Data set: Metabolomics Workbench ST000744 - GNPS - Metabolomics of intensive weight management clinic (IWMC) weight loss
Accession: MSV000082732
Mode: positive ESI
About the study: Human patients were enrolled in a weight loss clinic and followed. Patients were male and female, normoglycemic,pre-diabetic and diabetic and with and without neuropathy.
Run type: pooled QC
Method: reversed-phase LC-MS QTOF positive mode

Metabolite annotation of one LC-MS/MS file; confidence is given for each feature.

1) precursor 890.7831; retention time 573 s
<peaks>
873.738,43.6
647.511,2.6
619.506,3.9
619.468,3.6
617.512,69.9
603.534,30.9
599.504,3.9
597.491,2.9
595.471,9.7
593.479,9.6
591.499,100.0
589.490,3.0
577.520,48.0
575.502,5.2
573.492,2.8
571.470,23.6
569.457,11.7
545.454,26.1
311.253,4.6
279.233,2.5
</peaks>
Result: The ion is C55H104NO7+. Estimated probability 0.99.
Peak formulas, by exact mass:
545.454 C35H61O4+
575.502 C37H67O4+
577.520 C37H69O4+
591.499 C37H67O5+
593.479 C36H65O6+
603.534 C39H71O4+
617.512 C39H69O5+

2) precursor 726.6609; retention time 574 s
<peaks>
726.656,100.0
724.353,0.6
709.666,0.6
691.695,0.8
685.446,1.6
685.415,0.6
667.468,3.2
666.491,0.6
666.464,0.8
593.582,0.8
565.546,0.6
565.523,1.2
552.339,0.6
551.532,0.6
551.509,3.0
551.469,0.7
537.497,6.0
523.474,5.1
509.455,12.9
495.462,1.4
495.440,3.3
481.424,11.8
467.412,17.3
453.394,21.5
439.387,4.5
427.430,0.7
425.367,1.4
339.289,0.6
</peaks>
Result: triacylglycerol; TG 41:0; C44H84O6; [M+NH4]+.
Peak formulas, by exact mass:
453.394 C28H53O4+
481.424 C30H57O4+
495.440 C31H59O4+
509.455 C32H61O4+
726.656 C44H88NO6+ (precursor)

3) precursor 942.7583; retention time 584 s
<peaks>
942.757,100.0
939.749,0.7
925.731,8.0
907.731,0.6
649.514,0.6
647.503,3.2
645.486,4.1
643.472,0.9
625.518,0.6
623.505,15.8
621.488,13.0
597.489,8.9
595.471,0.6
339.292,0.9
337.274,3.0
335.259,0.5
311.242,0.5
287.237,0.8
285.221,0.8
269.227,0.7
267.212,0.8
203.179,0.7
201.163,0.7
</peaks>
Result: The ion is C61H100NO6+. Likely class: Glycerolipids. Estimated probability 0.99.
Peak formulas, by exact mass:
201.163 C15H21+
203.179 C15H23+
269.227 C20H29+
285.221 C20H29O+
287.237 C20H31O+
337.274 C21H37O3+
621.488 C41H65O4+
643.472 C43H63O4+
645.486 C43H65O4+
647.503 C43H67O4+
942.757 C61H100NO6+ (precursor)

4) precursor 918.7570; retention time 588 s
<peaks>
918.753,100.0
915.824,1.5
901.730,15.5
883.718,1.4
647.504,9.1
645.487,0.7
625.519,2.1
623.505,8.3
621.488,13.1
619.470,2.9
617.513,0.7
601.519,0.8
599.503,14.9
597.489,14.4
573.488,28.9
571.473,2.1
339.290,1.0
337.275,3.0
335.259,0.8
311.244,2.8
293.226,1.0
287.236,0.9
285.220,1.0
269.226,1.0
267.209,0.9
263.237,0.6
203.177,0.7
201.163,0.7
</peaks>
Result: The ion is C59H100NO6+. Likely class: Glycerolipids. Estimated probability 1.00.
Peak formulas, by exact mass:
337.275 C21H37O3+
573.488 C37H65O4+
599.503 C39H67O4+
619.470 C41H63O4+
621.488 C41H65O4+
623.505 C41H67O4+
625.519 C41H69O4+
647.504 C43H67O4+
883.718 C59H95O5+ loss of H2O + NH3
901.730 C59H97O6+ loss of NH3
918.753 C59H100NO6+ (precursor)

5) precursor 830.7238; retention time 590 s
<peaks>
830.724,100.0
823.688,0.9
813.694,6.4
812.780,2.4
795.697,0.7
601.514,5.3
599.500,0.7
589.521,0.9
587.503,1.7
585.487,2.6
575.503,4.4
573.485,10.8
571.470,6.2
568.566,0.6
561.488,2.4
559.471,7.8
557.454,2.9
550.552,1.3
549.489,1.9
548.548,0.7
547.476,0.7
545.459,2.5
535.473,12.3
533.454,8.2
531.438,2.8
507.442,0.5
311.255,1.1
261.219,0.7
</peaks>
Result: [M+NH4]+ of TG 49:4, C52H92O6 (rule-based lipid annotation).
Peak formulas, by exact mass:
261.219 C18H29O+
507.442 C32H59O4+
531.438 C34H59O4+
533.454 C34H61O4+
535.473 C34H63O4+
549.489 C35H65O4+
550.552 C36H72NO2+
557.454 C36H61O4+
559.471 C36H63O4+
561.488 C36H65O4+
568.566 C36H74NO3+
571.470 C37H63O4+
573.485 C37H65O4+
575.503 C37H67O4+
585.487 C38H65O4+
587.503 C38H67O4+
589.521 C38H69O4+
599.500 C39H67O4+
601.514 C39H69O4+
813.694 C52H93O6+ loss of NH3
830.724 C52H96NO6+ (precursor)

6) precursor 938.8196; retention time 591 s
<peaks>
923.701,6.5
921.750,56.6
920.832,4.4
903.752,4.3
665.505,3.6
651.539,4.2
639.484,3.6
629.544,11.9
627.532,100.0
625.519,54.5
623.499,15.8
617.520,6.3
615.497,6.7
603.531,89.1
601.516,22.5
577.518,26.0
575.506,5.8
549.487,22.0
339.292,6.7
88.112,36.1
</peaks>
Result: The ion is C60H108NO6+. Likely class: Glycerolipids. Estimated probability 0.98.
Peak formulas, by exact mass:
549.487 C35H65O4+
577.518 C37H69O4+
601.516 C39H69O4+
603.531 C39H71O4+
615.497 C39H67O5+
623.499 C41H67O4+
625.519 C41H69O4+
627.532 C41H71O4+

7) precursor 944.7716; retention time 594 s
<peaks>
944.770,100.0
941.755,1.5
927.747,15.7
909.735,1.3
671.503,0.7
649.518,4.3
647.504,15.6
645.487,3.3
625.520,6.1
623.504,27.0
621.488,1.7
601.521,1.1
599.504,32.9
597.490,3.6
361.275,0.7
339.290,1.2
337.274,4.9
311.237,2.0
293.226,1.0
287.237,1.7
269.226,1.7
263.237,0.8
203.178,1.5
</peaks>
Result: The ion is C61H102NO6+. Estimated probability 1.00.
Peak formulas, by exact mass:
203.178 C15H23+
269.226 C20H29+
287.237 C20H31O+
311.237 C22H31O+
337.274 C21H37O3+
597.490 C42H63NO+•
621.488 C41H65O4+
623.504 C41H67O4+
625.520 C41H69O4+
645.487 C43H65O4+
647.504 C43H67O4+
649.518 C43H69O4+
944.770 C61H102NO6+ (precursor)

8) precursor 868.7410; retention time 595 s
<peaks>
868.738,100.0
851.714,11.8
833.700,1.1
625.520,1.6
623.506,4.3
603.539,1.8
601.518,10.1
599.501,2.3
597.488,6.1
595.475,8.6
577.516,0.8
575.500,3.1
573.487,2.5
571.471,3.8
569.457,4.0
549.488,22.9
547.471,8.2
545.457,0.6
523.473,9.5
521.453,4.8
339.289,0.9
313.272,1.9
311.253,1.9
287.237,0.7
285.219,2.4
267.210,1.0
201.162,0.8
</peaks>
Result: The ion is C55H98NO6+. Likely class: Glycerolipids. Estimated probability 0.99.
Peak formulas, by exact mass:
267.210 C20H27+
285.219 C20H29O+
313.272 C19H37O3+
521.453 C33H61O4+
547.471 C35H63O4+
549.488 C35H65O4+
569.457 C37H61O4+
571.471 C37H63O4+
573.487 C37H65O4+
575.500 C37H67O4+
597.488 C39H65O4+
599.501 C39H67O4+
601.518 C39H69O4+
625.520 C41H69O4+
833.700 C55H93O5+ loss of H2O + NH3
851.714 C55H95O6+ loss of NH3
868.738 C55H98NO6+ (precursor)

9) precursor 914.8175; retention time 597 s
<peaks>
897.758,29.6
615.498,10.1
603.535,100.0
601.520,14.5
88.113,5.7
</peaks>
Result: C58H108NO6+; most likely C58H104O6 as [M+NH4]+. No structure assigned. Likely class: Glycerolipids. Estimated probability 0.99.
Peak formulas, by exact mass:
601.520 C39H69O4+
603.535 C39H71O4+
615.498 C39H67O5+

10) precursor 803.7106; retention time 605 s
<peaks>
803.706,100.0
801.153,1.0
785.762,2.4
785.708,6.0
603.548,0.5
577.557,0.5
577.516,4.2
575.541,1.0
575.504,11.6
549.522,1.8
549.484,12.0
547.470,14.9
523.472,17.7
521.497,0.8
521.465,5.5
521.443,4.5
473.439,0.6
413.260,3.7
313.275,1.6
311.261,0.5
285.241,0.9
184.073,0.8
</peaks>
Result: C51H95O6+; most likely C51H94O6 as [M+H]+. No structure assigned. Likely class: Glycerolipids. Estimated probability 0.93.
Peak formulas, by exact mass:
285.241 C17H33O3+
523.472 C33H63O4+
547.470 C35H63O4+
549.484 C35H65O4+
549.522 C36H69O3+
575.504 C37H67O4+
575.541 C38H71O3+
577.516 C37H69O4+
803.706 C51H95O6+ (precursor)

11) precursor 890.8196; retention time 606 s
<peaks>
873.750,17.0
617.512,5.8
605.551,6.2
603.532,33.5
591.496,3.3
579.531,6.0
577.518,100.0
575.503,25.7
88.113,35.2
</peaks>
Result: The ion is C56H108NO6+. Likely class: Glycerolipids. Estimated probability 1.00.
Peak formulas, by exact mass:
575.503 C37H67O4+
577.518 C37H69O4+
579.531 C37H71O4+
603.532 C39H71O4+
605.551 C39H73O4+

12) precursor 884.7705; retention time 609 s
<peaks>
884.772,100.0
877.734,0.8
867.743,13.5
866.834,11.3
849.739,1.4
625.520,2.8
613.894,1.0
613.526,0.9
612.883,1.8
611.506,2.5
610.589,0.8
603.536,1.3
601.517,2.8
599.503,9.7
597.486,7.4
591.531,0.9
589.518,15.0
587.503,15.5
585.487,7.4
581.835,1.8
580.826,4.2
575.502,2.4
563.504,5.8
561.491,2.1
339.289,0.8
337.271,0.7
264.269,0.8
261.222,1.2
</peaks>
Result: Lipid: TG 53:5 (C56H98O6, [M+NH4]+).
Peak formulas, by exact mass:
261.222 C18H29O+
264.269 C18H34N+
337.271 C21H37O3+
339.289 C21H39O3+
563.504 C36H67O4+
575.502 C37H67O4+
585.487 C38H65O4+
587.503 C38H67O4+
589.518 C38H69O4+
591.531 C38H71O4+
597.486 C39H65O4+
599.503 C39H67O4+
601.517 C39H69O4+
603.536 C39H71O4+
610.589 C42H76NO+
625.520 C41H69O4+
867.743 C56H99O6+ loss of NH3
884.772 C56H102NO6+ (precursor)

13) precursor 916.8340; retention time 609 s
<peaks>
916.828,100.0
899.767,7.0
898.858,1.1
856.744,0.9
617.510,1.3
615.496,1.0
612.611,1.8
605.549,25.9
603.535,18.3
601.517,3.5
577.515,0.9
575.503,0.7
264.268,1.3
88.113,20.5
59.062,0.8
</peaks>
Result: The ion is C58H110NO6+. Likely class: Glycerolipids. Estimated probability 0.95.
Peak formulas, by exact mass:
264.268 C18H34N+
601.517 C39H69O4+
603.535 C39H71O4+
605.549 C39H73O4+
617.510 C39H69O5+
916.828 C58H110NO6+ (precursor)

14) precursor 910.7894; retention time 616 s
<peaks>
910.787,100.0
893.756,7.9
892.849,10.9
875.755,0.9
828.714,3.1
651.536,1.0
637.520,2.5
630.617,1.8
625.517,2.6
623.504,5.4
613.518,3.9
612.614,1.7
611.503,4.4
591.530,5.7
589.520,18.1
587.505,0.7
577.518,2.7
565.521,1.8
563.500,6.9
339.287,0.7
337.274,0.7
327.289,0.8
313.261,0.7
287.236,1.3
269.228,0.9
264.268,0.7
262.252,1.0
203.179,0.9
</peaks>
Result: Lipid: TG 55:6 (C58H100O6, [M+NH4]+).
Peak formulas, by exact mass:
203.179 C15H23+
262.252 C18H32N+
264.268 C18H34N+
287.236 C20H31O+
327.289 C20H39O3+
563.500 C36H67O4+
577.518 C37H69O4+
589.520 C38H69O4+
591.530 C38H71O4+
611.503 C40H67O4+
613.518 C40H69O4+
623.504 C41H67O4+
625.517 C41H69O4+
630.617 C42H80NO2+
637.520 C42H69O4+
651.536 C43H71O4+
828.714 C53H96O6+•
893.756 C58H101O6+ loss of NH3
910.787 C58H104NO6+ (precursor)

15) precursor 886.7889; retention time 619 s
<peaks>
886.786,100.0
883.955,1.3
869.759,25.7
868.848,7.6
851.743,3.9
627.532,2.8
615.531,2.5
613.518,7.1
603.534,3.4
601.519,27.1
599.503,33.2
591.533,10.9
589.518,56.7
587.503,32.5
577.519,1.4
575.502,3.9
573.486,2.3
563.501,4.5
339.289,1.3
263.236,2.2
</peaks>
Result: Level 3: TG 53:4 | C56H100O6 | [M+NH4]+. Only the total of carbons and double bonds is known.
Peak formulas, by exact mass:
563.501 C36H67O4+
573.486 C37H65O4+
575.502 C37H67O4+
587.503 C38H67O4+
589.518 C38H69O4+
591.533 C38H71O4+
599.503 C39H67O4+
601.519 C39H69O4+
603.534 C39H71O4+
613.518 C40H69O4+
615.531 C40H71O4+
627.532 C41H71O4+
851.743 C56H99O5+ loss of H2O + NH3
869.759 C56H101O6+ loss of NH3
886.786 C56H104NO6+ (precursor)

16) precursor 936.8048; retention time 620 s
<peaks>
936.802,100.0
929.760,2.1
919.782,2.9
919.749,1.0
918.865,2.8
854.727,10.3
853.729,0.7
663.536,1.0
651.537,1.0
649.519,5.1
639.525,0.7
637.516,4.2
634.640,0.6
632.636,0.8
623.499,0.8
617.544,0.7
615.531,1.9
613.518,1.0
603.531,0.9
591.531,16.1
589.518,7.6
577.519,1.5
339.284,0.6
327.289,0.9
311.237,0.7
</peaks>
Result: triacylglycerol; TG 57:7; C60H102O6; [M+NH4]+.
Peak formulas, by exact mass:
311.237 C22H31O+
327.289 C20H39O3+
577.519 C37H69O4+
589.518 C38H69O4+
591.531 C38H71O4+
603.531 C39H71O4+
613.518 C40H69O4+
615.531 C40H71O4+
623.499 C41H67O4+
637.516 C42H69O4+
649.519 C43H69O4+
651.537 C43H71O4+
663.536 C44H71O4+
936.802 C60H106NO6+ (precursor)

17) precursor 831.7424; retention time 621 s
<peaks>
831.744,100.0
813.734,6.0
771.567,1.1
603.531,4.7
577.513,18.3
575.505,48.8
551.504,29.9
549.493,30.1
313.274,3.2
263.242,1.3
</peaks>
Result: C53H99O6+; most likely C53H98O6 as [M+H]+. No structure assigned. Likely class: Glycerolipids. Estimated probability 0.98.
Peak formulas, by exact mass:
313.274 C19H37O3+
551.504 C35H67O4+
575.505 C37H67O4+
603.531 C39H71O4+
813.734 C53H97O5+ loss of H2O
831.744 C53H99O6+ (precursor)

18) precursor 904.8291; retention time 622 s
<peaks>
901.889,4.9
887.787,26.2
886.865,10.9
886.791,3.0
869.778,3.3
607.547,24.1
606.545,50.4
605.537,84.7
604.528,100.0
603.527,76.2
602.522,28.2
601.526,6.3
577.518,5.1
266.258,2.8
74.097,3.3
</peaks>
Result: The ion is C57H110NO6+. Likely class: Glycerolipids. Estimated probability 0.94.
Peak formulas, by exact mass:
577.518 C37H69O4+
602.522 C39H70O4+•
604.528 C38H70NO4+
605.537 C38H71NO4+•
606.545 C38H72NO4+

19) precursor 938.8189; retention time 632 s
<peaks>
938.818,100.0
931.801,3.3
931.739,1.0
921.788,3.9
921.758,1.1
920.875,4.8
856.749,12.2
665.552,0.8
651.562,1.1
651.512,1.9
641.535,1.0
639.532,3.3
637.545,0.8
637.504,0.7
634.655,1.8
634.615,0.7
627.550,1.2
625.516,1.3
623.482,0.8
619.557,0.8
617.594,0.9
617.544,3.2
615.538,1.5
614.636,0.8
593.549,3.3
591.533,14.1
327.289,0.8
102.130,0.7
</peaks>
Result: [M+NH4]+ of TG 57:6, C60H104O6 (rule-based lipid annotation).
Peak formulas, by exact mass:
327.289 C20H39O3+
591.533 C38H71O4+
593.549 C38H73O4+
625.516 C41H69O4+
639.532 C42H71O4+
665.552 C44H73O4+
921.788 C60H105O6+ loss of NH3
938.818 C60H108NO6+ (precursor)

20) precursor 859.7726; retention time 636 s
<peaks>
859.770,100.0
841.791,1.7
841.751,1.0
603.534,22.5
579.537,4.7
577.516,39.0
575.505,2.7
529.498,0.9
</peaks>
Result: C55H103O6+; most likely C55H102O6 as [M+H]+. No structure assigned. Likely class: Glycerolipids. Estimated probability 0.99.
Peak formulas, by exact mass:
575.505 C37H67O4+
577.516 C37H69O4+
603.534 C39H71O4+
859.770 C55H103O6+ (precursor)

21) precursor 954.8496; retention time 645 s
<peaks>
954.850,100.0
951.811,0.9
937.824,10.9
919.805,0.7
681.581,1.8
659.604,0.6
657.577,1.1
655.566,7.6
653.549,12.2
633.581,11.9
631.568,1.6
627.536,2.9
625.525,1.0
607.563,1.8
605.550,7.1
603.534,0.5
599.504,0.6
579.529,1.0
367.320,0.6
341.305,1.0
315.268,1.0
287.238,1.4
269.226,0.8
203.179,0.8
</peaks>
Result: Lipid: TG 58:5 (C61H108O6, [M+NH4]+).
Peak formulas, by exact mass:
203.179 C15H23+
269.226 C20H29+
287.238 C20H31O+
315.268 C22H35O+
341.305 C21H41O3+
367.320 C23H43O3+
599.504 C39H67O4+
603.534 C39H71O4+
605.550 C39H73O4+
607.563 C39H75O4+
627.536 C41H71O4+
631.568 C41H75O4+
633.581 C41H77O4+
653.549 C43H73O4+
655.566 C43H75O4+
657.577 C43H77O4+
681.581 C45H77O4+
919.805 C61H107O5+ loss of H2O + NH3
937.824 C61H109O6+ loss of NH3
954.850 C61H112NO6+ (precursor)

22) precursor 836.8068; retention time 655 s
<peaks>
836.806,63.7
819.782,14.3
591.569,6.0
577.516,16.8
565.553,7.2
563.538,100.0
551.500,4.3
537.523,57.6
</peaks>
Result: Tentative composition C53H106NO5+.
Peak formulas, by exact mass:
537.523 C35H69O3+
551.500 C35H67O4+
563.538 C37H71O3+
565.553 C37H73O3+
591.569 C39H75O3+
819.782 C53H103O5+ loss of NH3
836.806 C53H106NO5+ (precursor)
